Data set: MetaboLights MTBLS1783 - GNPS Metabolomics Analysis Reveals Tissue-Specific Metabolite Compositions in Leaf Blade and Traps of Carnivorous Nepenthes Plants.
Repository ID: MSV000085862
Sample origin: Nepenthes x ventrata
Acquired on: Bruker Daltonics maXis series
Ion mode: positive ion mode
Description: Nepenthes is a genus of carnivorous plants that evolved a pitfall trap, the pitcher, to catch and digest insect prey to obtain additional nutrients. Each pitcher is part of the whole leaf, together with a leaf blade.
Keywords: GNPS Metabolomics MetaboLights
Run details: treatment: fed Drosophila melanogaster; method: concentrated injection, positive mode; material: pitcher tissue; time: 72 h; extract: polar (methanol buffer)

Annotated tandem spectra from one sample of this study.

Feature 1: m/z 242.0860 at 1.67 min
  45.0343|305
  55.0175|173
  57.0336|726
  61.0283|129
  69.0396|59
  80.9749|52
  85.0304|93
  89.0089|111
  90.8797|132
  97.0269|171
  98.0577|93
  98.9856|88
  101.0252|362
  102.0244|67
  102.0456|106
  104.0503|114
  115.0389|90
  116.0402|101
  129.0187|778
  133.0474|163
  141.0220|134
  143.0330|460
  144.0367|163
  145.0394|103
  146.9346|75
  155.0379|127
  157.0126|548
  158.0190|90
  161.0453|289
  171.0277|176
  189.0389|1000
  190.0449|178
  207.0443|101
Ion C7H16NO8+, likely [M+NH4]+ of C7H12O8; structure open.
Peak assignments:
  45.0343 C2H5O+ (loss of C5H11NO7)
  55.0175 C3H3O+ (loss of C4H13NO7)
  57.0336 C3H5O+ (loss of C4H11NO7)
  61.0283 C2H5O2+ (loss of C5H11NO6)
  115.0389 C5H7O3+ (loss of C2H9NO5)
  129.0187 C5H5O4+ (loss of C2H11NO4)
  143.0330 C6H7O4+ (loss of CH9NO4)
  157.0126 C6H5O5+ (loss of CH11NO3)
  171.0277 C7H7O5+ (loss of H9NO3)
  189.0389 C7H9O6+ (loss of 2 H2O + NH3)

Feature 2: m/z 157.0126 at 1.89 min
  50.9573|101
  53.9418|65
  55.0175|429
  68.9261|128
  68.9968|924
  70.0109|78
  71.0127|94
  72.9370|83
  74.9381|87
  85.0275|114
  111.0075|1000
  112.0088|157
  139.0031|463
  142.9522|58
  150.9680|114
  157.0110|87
Ion C6H5O5+, likely [M+H]+ of C6H4O5; structure open.
Peak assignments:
  55.0175 C3H3O+ (loss of C3H2O4)
  68.9968 C3HO2+ (loss of C3H4O3)
  71.0127 C3H3O2+ (loss of C3H2O3)
  85.0275 C4H5O2+ (loss of C2O3)
  111.0075 C5H3O3+ (loss of CH2O2)
  157.0110 C6H5O5+ precursor
Chance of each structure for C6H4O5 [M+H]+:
  4-hydroxy-6-oxopyran-2-carboxylic acid, O=C(O)c1cc(O)cc(=O)o1 (0.09)
  2-hydroxy-6-oxopyran-4-carboxylic acid, O=C(O)c1cc(O)oc(=O)c1 (0.09)
  4-hydroxy-6-oxopyran-3-carboxylic acid, O=C(O)c1coc(=O)cc1O (0.06)
  other (0.76)

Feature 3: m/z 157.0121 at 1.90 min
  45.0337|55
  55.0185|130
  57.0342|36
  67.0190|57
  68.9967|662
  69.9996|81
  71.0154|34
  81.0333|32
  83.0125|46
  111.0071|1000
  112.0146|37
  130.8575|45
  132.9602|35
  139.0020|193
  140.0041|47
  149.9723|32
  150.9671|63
Composition C6H5O5+; not identified further. May be an in-source fragment.
Peak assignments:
  55.0185 C3H3O+ (loss of C3H2O4)
  68.9967 C3HO2+ (loss of C3H4O3)
  83.0125 C4H3O2+ (loss of C2H2O3)
  111.0071 C5H3O3+ (loss of CH2O2)

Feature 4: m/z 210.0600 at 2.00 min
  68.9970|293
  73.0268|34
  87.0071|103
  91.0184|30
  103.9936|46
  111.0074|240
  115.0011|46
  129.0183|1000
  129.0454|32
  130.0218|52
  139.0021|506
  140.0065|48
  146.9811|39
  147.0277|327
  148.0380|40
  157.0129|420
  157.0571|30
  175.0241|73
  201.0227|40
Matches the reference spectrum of Citric acid. Formula C6H8O7, ion [M+NH4]+, structure O=C(O)CC(O)(CC(=O)O)C(=O)O. Isomers are not excluded. Belongs to Carboxylic acids and derivatives.
Peak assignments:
  68.9970 C3HO2+ (loss of C3H11NO5)
  87.0071 C3H3O3+ (loss of C3H9NO4)
  111.0074 C5H3O3+ (loss of CH9NO4)
  129.0183 C5H5O4+ (loss of CH7NO3)
  147.0277 C5H7O5+ (loss of CH5NO2)
  157.0129 C6H5O5+ (loss of 2 H2O + NH3)
  175.0241 C6H7O6+ (loss of H2O + NH3)

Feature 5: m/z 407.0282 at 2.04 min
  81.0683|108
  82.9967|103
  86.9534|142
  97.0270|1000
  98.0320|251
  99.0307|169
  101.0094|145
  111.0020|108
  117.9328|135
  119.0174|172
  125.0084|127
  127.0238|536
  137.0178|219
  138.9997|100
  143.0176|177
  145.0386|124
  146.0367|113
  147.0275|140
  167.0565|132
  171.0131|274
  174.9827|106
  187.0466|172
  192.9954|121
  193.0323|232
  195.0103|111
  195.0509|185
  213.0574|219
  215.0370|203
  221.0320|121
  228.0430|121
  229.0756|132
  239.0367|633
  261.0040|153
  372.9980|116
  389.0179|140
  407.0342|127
Unassigned.

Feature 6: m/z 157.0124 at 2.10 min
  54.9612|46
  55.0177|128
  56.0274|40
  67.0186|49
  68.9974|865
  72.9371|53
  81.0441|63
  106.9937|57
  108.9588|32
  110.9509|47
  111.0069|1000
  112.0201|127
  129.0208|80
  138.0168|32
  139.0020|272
Ion C6H5O5+, likely [M+H]+ of C6H4O5; structure open.
Peak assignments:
  55.0177 C3H3O+ (loss of C3H2O4)
  67.0186 C4H3O+ (loss of C2H2O4)
  68.9974 C3HO2+ (loss of C3H4O3)
  111.0069 C5H3O3+ (loss of CH2O2)
Chance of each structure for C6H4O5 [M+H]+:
  4-hydroxy-6-oxopyran-2-carboxylic acid, O=C(O)c1cc(O)cc(=O)o1 (0.09)
  2-hydroxy-6-oxopyran-4-carboxylic acid, O=C(O)c1cc(O)oc(=O)c1 (0.09)
  4-hydroxy-6-oxopyran-3-carboxylic acid, O=C(O)c1coc(=O)cc1O (0.06)
  other (0.76)

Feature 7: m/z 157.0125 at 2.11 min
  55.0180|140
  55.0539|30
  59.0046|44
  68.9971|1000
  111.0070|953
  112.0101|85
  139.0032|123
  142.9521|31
Ion C6H5O5+, likely [M+H]+ of C6H4O5; structure open.
Peak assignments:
  55.0180 C3H3O+ (loss of C3H2O4)
  68.9971 C3HO2+ (loss of C3H4O3)
  111.0070 C5H3O3+ (loss of CH2O2)
Chance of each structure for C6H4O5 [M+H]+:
  4-hydroxy-6-oxopyran-2-carboxylic acid, O=C(O)c1cc(O)cc(=O)o1 (0.09)
  2-hydroxy-6-oxopyran-4-carboxylic acid, O=C(O)c1cc(O)oc(=O)c1 (0.09)
  4-hydroxy-6-oxopyran-3-carboxylic acid, O=C(O)c1coc(=O)cc1O (0.06)
  other (0.76)

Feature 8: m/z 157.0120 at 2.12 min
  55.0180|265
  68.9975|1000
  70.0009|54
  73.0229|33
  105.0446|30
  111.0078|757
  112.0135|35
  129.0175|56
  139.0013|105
Ion C6H5O5+, likely [M+H]+ of C6H4O5; structure open.
Peak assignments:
  55.0180 C3H3O+ (loss of C3H2O4)
  68.9975 C3HO2+ (loss of C3H4O3)
  111.0078 C5H3O3+ (loss of CH2O2)
  129.0175 C5H5O4+ (loss of CO)
Chance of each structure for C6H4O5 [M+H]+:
  4-hydroxy-6-oxopyran-2-carboxylic acid, O=C(O)c1cc(O)cc(=O)o1 (0.09)
  2-hydroxy-6-oxopyran-4-carboxylic acid, O=C(O)c1cc(O)oc(=O)c1 (0.09)
  4-hydroxy-6-oxopyran-3-carboxylic acid, O=C(O)c1coc(=O)cc1O (0.06)
  other (0.76)

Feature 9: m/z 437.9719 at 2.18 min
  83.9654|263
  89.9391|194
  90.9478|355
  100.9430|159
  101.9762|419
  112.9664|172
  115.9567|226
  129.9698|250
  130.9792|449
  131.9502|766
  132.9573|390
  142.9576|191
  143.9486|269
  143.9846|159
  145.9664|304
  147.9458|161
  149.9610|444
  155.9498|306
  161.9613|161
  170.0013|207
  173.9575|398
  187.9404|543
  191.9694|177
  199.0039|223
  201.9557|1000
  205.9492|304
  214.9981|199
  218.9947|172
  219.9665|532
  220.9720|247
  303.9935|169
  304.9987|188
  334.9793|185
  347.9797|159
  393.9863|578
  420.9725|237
Unknown.

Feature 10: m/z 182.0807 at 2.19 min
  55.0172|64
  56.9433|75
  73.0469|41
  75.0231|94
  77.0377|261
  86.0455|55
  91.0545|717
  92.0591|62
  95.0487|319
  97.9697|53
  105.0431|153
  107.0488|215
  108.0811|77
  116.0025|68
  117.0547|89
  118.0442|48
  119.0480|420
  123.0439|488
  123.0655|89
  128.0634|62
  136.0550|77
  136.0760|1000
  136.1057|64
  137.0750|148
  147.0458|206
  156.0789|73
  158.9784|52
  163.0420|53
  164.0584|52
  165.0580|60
Level 3: C9H11NO3 | [M+H]+ | Tyrosine or isomer | NC(Cc1ccc(O)cc1)C(=O)O. Belongs to Organic acids and derivatives / Carboxylic acids and derivatives.
Peak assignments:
  77.0377 C6H5+ (loss of C3H7NO3)
  91.0545 C7H7+ (loss of C2H5NO3)
  95.0487 C6H7O+ (loss of C3H5NO2)
  107.0488 C7H7O+ (loss of C2H5NO2)
  117.0547 C5H9O3+ (loss of C4H3N)
  119.0480 C8H7O+ (loss of CH5NO2)
  123.0439 C7H7O2+ (loss of C2H5NO)
  136.0760 C8H10NO+ (loss of CH2O2)

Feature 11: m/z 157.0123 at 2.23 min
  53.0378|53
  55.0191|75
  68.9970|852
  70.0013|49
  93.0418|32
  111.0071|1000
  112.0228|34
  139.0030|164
Composition C6H5O5+; not identified further. May be an in-source fragment.
Peak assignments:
  68.9970 C3HO2+ (loss of C3H4O3)
  111.0071 C5H3O3+ (loss of CH2O2)

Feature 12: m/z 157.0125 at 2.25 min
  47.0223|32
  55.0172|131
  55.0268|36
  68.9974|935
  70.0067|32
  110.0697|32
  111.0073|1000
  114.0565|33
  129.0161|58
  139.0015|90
Composition C6H5O5+; not identified further. May be an in-source fragment.
Peak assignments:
  55.0172 C3H3O+ (loss of C3H2O4)
  68.9974 C3HO2+ (loss of C3H4O3)
  111.0073 C5H3O3+ (loss of CH2O2)

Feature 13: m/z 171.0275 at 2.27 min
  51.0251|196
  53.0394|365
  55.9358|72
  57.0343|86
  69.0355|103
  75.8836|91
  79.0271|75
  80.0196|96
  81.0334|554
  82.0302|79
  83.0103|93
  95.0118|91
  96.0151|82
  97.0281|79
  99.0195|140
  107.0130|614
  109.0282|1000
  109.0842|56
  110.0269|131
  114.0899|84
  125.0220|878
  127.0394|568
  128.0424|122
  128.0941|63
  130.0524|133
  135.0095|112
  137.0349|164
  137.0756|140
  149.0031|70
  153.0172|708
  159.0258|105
Tentative: Gallic acid (C7H6O5, [M+H]+), O=C(O)c1cc(O)c(O)c(O)c1, or a close isomer. (Benzene and substituted derivatives).
Peak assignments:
  53.0394 C4H5+ (loss of C3H2O5)
  81.0334 C5H5O+ (loss of C2H2O4)
  97.0281 C5H5O2+ (loss of C2H2O3)
  109.0282 C6H5O2+ (loss of CH2O3)
  125.0220 C6H5O3+ (loss of CH2O2)
  127.0394 C6H7O3+ (loss of CO2)
  153.0172 C7H5O4+ (loss of H2O)

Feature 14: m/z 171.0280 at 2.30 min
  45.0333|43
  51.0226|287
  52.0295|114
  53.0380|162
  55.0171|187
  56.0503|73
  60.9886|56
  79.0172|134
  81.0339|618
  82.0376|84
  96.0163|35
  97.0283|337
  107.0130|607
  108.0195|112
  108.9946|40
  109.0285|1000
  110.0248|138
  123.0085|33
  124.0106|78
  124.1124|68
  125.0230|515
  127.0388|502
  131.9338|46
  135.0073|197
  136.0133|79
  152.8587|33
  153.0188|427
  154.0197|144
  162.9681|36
Tentative: Gallic acid (C7H6O5, [M+H]+), O=C(O)c1cc(O)c(O)c(O)c1, or a close isomer. Belongs to Benzenoids / Benzene and substituted derivatives.
Peak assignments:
  53.0380 C4H5+ (loss of C3H2O5)
  55.0171 C3H3O+ (loss of C4H4O4)
  81.0339 C5H5O+ (loss of C2H2O4)
  97.0283 C5H5O2+ (loss of C2H2O3)
  108.0195 C6H4O2+•
  109.0285 C6H5O2+ (loss of CH2O3)
  125.0230 C6H5O3+ (loss of CH2O2)
  127.0388 C6H7O3+ (loss of CO2)
  153.0188 C7H5O4+ (loss of H2O)

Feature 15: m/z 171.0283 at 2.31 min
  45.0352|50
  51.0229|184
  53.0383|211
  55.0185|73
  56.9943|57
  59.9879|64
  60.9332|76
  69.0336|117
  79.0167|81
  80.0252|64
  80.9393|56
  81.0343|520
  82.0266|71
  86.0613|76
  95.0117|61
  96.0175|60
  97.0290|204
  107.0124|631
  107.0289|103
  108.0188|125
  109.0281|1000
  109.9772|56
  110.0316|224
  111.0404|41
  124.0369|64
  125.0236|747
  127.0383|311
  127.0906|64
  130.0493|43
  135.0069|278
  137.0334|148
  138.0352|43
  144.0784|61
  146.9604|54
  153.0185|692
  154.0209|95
C7H6O5, [M+H]+: Gallic acid or an isomer (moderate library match). O=C(O)c1cc(O)c(O)c(O)c1. (Benzenoids > Benzene and substituted derivatives).
Peak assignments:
  53.0383 C4H5+ (loss of C3H2O5)
  55.0185 C3H3O+ (loss of C4H4O4)
  69.0336 C4H5O+ (loss of C3H2O4)
  97.0290 C5H5O2+ (loss of C2H2O3)
  109.0281 C6H5O2+ (loss of CH2O3)
  125.0236 C6H5O3+ (loss of CH2O2)
  127.0383 C6H7O3+ (loss of CO2)
  153.0185 C7H5O4+ (loss of H2O)

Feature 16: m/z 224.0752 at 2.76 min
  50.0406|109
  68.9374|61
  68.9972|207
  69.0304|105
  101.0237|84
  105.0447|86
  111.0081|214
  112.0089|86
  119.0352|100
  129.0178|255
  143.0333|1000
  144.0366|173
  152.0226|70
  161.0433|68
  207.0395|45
Ion C7H14NO7+, likely [M+NH4]+ of C7H10O7; structure open. Class: Carboxylic acids and derivatives.
Peak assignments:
  68.9972 C3HO2+ (loss of C4H13NO5)
  101.0237 C4H5O3+ (loss of C3H9NO4)
  111.0081 C5H3O3+ (loss of C2H11NO4)
  129.0178 C5H5O4+ (loss of C2H9NO3)
  143.0333 C6H7O4+ (loss of CH7NO3)
  161.0433 C6H9O5+ (loss of CH5NO2)
Chance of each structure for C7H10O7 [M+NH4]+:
  3-Hydroxy-3-(methoxycarbonyl)pentanedioic acid, COC(=O)C(O)(CC(=O)O)CC(=O)O (0.12)
  2-hydroxy-2-(2-methoxy-2-oxoethyl)butanedioic acid, COC(=O)CC(O)(CC(=O)O)C(=O)O (0.08)
  other (0.80)

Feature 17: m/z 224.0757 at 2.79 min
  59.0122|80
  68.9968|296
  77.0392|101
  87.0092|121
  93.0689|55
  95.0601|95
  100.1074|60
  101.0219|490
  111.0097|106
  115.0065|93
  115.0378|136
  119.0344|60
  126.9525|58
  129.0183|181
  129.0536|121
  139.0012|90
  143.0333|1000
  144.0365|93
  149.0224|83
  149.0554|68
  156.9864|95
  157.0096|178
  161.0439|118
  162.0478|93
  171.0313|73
Ion C7H14NO7+, likely [M+NH4]+ of C7H10O7; structure open. Class: Carboxylic acids and derivatives.
Peak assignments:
  59.0122 C2H3O2+ (loss of C5H11NO5)
  68.9968 C3HO2+ (loss of C4H13NO5)
  77.0392 C6H5+ (loss of CH9NO7)
  115.0378 C5H7O3+ (loss of C2H7NO4)
  119.0344 C4H7O4+ (loss of C3H7NO3)
  129.0183 C5H5O4+ (loss of C2H9NO3)
  129.0536 C6H9O3+ (loss of CH5NO4)
  143.0333 C6H7O4+ (loss of CH7NO3)
  161.0439 C6H9O5+ (loss of CH5NO2)
Chance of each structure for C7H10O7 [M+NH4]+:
  3-Hydroxy-3-(methoxycarbonyl)pentanedioic acid, COC(=O)C(O)(CC(=O)O)CC(=O)O (0.11)
  2-hydroxy-2-(2-methoxy-2-oxoethyl)butanedioic acid, COC(=O)CC(O)(CC(=O)O)C(=O)O (0.08)
  other (0.81)

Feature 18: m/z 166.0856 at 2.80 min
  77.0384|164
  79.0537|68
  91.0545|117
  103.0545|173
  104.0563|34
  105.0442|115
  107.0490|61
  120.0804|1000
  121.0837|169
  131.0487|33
Level 3: C9H11NO2 | [M+H]+ | Phenylalanine or isomer | c1ccccc1CC(N)C(=O)O. Belongs to Carboxylic acids and derivatives.
Peak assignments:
  77.0384 C6H5+ (loss of C3H7NO2)
  79.0537 C6H7+ (loss of C3H5NO2)
  91.0545 C7H7+ (loss of C2H5NO2)
  103.0545 C8H7+ (loss of CH5NO2)
  107.0490 C7H7O+ (loss of C2H5NO)
  120.0804 C8H10N+ (loss of CH2O2)
